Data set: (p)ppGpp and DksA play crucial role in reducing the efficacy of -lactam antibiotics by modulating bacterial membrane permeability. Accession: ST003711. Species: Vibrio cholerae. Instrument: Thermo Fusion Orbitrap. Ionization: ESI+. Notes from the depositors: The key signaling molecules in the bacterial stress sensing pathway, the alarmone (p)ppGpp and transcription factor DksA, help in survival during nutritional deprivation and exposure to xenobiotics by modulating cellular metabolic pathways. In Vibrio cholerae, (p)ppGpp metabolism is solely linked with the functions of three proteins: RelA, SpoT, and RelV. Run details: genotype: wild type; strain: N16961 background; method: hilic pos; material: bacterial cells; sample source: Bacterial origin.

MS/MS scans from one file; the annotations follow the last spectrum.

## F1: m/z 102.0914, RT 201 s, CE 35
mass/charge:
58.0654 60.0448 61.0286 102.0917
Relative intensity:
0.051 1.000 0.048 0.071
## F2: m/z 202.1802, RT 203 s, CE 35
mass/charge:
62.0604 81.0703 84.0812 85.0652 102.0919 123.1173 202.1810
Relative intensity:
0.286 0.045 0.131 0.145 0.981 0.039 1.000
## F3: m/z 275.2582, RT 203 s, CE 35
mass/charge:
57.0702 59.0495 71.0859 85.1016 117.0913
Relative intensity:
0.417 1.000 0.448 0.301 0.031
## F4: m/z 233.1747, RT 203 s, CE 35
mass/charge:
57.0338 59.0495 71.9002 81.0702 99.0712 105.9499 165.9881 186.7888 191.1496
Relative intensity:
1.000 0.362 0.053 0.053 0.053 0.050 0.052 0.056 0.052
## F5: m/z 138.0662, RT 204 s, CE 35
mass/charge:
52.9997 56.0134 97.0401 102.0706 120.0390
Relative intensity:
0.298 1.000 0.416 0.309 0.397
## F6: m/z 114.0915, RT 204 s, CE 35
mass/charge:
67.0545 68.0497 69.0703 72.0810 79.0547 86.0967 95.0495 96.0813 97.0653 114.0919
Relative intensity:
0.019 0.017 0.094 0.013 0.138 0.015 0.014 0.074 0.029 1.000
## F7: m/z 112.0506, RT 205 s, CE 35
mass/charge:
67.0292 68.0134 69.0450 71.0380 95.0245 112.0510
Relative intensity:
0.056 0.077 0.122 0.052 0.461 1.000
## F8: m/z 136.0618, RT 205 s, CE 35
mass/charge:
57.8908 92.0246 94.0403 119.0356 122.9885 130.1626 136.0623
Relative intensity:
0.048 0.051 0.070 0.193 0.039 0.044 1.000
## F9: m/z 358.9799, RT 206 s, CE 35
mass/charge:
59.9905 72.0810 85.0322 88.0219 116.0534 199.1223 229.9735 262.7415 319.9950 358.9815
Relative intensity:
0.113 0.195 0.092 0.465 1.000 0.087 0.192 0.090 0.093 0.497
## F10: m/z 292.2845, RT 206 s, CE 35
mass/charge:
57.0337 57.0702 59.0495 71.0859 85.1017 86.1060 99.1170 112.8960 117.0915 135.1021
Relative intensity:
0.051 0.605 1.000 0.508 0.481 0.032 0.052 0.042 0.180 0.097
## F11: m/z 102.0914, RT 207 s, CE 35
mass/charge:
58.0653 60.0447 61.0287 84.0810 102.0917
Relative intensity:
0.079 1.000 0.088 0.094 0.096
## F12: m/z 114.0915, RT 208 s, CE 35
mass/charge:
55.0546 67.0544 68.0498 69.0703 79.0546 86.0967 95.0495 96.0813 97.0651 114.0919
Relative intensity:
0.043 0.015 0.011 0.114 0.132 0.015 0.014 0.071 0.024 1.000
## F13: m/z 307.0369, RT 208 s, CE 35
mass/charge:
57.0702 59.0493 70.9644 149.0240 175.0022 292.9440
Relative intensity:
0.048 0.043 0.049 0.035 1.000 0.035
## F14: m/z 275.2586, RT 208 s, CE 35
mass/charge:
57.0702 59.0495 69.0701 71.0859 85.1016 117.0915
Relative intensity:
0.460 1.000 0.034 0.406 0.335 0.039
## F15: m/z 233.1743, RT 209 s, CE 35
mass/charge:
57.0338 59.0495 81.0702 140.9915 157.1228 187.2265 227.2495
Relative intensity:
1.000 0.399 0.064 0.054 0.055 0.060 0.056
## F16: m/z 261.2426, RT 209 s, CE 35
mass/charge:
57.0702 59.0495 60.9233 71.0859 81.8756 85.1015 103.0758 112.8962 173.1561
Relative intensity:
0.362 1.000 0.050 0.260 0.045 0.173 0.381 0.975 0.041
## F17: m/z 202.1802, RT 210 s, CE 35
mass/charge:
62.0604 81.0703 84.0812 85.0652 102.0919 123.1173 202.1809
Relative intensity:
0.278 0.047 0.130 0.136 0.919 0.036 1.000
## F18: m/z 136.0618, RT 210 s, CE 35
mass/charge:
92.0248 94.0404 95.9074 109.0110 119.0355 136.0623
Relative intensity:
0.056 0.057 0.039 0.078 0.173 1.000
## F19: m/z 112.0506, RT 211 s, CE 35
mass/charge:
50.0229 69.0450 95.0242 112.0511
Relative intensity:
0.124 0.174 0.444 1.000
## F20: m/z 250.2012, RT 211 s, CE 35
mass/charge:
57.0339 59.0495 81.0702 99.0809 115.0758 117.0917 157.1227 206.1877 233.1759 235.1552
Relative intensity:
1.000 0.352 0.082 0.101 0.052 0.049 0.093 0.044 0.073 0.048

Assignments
F1 (102.0914): Composition C5H12NO+; not identified further. May be an in-source fragment. Estimated probability 1.00.
Peak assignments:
  58.0654: C3H8N+
  60.0448: C2H6NO+
  102.0917: C5H12NO+ (precursor)
F2 (202.1802): Level 2: 4-Hydroxy-1-(2-hydroxyethyl)-2,2,6,6-tetramethylpiperidine | C11H23NO2 | [M+H]+ | CC1(C)CC(O)CC(C)(C)N1CCO.
Peak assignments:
  62.0604: C2H8NO+
  81.0703: C6H9+
  84.0812: C5H10N+ tetrahydropyridinium (piperidine type)
  85.0652: C5H9O+
  102.0919: C5H12NO+
  123.1173: C9H15+
  202.1810: C11H24NO2+ (precursor)
F3 (275.2582): Ion C16H35O3+, likely [M+H]+ of C16H34O3; structure open.
Structure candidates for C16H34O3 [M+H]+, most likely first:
  1-(1-decoxypropan-2-yloxy)propan-2-ol, CCCCCCCCCCOCC(C)OCC(C)O (0.11)
  CC(C)CCCC(C)CCOCC(C)OCC(C)O (in silico) (0.08)
  something else (0.81)
Peak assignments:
  57.0702: C4H9+
  59.0495: C3H7O+
  71.0859: C5H11+
  85.1016: C6H13+
F4 (233.1747): Composition C12H25O4+; not identified further.
Structure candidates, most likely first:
  C=CCOCC(C)OCC(C)OCC(C)O as [M+H]+ (0.05)
  Tetrapropylene glycol, CC(O)COC(C)COC(C)COC(C)CO as [M+H-H2O]+ (0.05)
  something else (0.90)
Peak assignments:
  57.0338: C3H5O+
  59.0495: C3H7O+
  81.0702: C6H9+
F5 (138.0662): Composition C6H8N3O+; not identified further. Estimated probability 0.97.
Peak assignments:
  56.0134: C2H2NO+
  97.0401: C4H5N2O+
F6 (114.0915): Composition C6H12NO+; not identified further.
Peak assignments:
  67.0545: C5H7+
  68.0497: C4H6N+
  69.0703: C5H9+
  72.0810: C4H10N+
  79.0547: C6H7+
  86.0967: C5H12N+
  96.0813: C6H10N+
  97.0653: C6H9O+
  114.0919: C6H12NO+ (precursor)
F7 (112.0506): Ion C4H6N3O+, likely [M+H]+ of C4H5N3O; structure open.
Structure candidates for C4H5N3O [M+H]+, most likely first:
  Cytosine, N=c1ccnc(O)[nH]1 (0.35)
  something else (0.65)
Peak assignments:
  67.0292: C3H3N2+
  68.0134: C3H2NO+
  69.0450: C3H5N2+
  95.0245: C4H3N2O+
  112.0510: C4H6N3O+ (precursor)
F8 (136.0618): Composition C5H6N5+; not identified further.
Peak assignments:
  92.0246: C4H2N3+
  94.0403: C4H4N3+
  119.0356: C5H3N4+
  136.0623: C5H6N5+ (precursor)
F9 (358.9799): No confident match or formula.
F10 (292.2845): Ion C16H38NO3+, likely [M+NH4]+ of C16H34O3; structure open.
Peak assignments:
  57.0337: C3H5O+
  57.0702: C4H9+
  59.0495: C3H7O+
  71.0859: C5H11+
  85.1017: C6H13+
  99.1170: C7H15+
  117.0915: C6H13O2+
  135.1021: C6H15O3+
F11 (102.0914): Composition C5H12NO+; not identified further. May be an in-source fragment.
Peak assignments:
  58.0653: C3H8N+
  60.0447: C2H6NO+
  84.0810: C5H10N+
  102.0917: C5H12NO+ (precursor)
F12 (114.0915): Composition C6H12NO+; not identified further.
Peak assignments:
  55.0546: C4H7+
  67.0544: C5H7+
  68.0498: C4H6N+
  69.0703: C5H9+
  79.0546: C6H7+
  86.0967: C5H12N+
  96.0813: C6H10N+
  97.0651: C6H9O+
  114.0919: C6H12NO+ (precursor)
F13 (307.0369): No annotation.
F14 (275.2586): Ion C16H35O3+, likely [M+H]+ of C16H34O3; structure open.
Structure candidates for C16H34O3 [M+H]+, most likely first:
  1-(1-decoxypropan-2-yloxy)propan-2-ol, CCCCCCCCCCOCC(C)OCC(C)O (0.11)
  CC(C)CCCC(C)CCOCC(C)OCC(C)O (in silico) (0.08)
  something else (0.81)
Peak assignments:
  57.0702: C4H9+
  59.0495: C3H7O+
  71.0859: C5H11+
  85.1016: C6H13+
F15 (233.1743): Composition C12H25O4+; not identified further. Estimated probability 0.98.
Structure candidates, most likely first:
  C=CCOCC(C)OCC(C)OCC(C)O as [M+H]+ (0.05)
  Tetrapropylene glycol, CC(O)COC(C)COC(C)COC(C)CO as [M+H-H2O]+ (0.05)
  something else (0.90)
Peak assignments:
  57.0338: C3H5O+
  59.0495: C3H7O+
  81.0702: C6H9+
  157.1228: C9H17O2+
F16 (261.2426): Ion C15H33O3+, likely [M+H]+ of C15H32O3; structure open. Likely class: Organooxygen compounds. Estimated probability 0.96.
Structure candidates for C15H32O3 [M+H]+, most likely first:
  1-[2-(2-methoxyethoxy)ethoxy]decane, CCCCCCCCCCOCCOCCOC (0.45)
  something else (0.55)
Peak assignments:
  57.0702: C4H9+
  59.0495: C3H7O+
  71.0859: C5H11+
  85.1015: C6H13+
  103.0758: C5H11O2+
F17 (202.1802): 4-Hydroxy-1-(2-hydroxyethyl)-2,2,6,6-tetramethylpiperidine, C11H23NO2, [M+H]+, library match (level 2). SMILES C1(C)(C)CC(O)CC(C)(C)N1CCO.
Peak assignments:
  62.0604: C2H8NO+
  81.0703: C6H9+
  84.0812: C5H10N+ tetrahydropyridinium (piperidine type)
  85.0652: C5H9O+
  102.0919: C5H12NO+
  123.1173: C9H15+
  202.1809: C11H24NO2+ (precursor)
F18 (136.0618): Composition C5H6N5+; not identified further. Estimated probability 1.00.
Peak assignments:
  92.0248: C4H2N3+
  94.0404: C4H4N3+
  119.0355: C5H3N4+
  136.0623: C5H6N5+ (precursor)
F19 (112.0506): Ion C4H6N3O+, likely [M+H]+ of C4H5N3O; structure open. Estimated probability 0.97.
Structure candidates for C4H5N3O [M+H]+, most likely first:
  Cytosine, N=c1ccnc(O)[nH]1 (0.48)
  Imexon, NC1=NC(=O)N2CC12 (0.09)
  something else (0.43)
Peak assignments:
  69.0450: C3H5N2+
  95.0242: C4H3N2O+
  112.0511: C4H6N3O+ (precursor)
F20 (250.2012): Best ion formula, uncertain: C12H28NO4+.
Structure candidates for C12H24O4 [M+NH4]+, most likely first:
  C=CCOCC(C)OCC(C)OCC(C)O (0.31)
  2-[2-(2-prop-2-enoxypropoxy)propoxy]propan-1-ol, C=CCOC(C)COC(C)COC(C)CO (0.05)
  something else (0.64)
Peak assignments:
  57.0339: C3H5O+
  59.0495: C3H7O+
  81.0702: C6H9+
  99.0809: C6H11O+
  115.0758: C6H11O2+
  117.0917: C6H13O2+
  157.1227: C9H17O2+
  233.1759: C12H25O4+
